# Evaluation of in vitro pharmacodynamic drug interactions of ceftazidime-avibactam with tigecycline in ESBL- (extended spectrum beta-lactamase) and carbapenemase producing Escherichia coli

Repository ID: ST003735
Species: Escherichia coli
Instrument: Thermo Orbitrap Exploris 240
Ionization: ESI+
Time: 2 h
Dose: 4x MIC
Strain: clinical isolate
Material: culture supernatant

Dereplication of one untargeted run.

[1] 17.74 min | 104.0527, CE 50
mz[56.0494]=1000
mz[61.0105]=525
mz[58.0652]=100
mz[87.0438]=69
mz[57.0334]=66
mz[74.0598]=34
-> Ion formula C4H10NS+; adduct and structure open. May be an in-source fragment. (p = 1.00).
Peaks:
  m/z 56.0494 C3H6N+ (CH4S lost)
  m/z 58.0652 C3H8N+ (CH2S lost)
  m/z 61.0105 C2H5S+ (C2H5N lost)

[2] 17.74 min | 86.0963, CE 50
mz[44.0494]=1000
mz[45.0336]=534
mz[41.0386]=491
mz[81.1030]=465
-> Ion formula C5H12N+; adduct and structure open. (p = 0.98).
Peaks:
  m/z 41.0386 C3H5+ (C2H7N lost)
  m/z 44.0494 C2H6N+ (C3H6 lost)

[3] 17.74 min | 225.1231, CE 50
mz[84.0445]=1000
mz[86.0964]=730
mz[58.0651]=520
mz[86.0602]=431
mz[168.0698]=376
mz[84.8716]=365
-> Ion formula C11H17N2O3+; adduct and structure open. (p = 0.99).
Peaks:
  m/z 58.0651 C3H8N+
  m/z 84.0445 C4H6NO+
  m/z 86.0602 C4H8NO+
  m/z 86.0964 C5H12N+
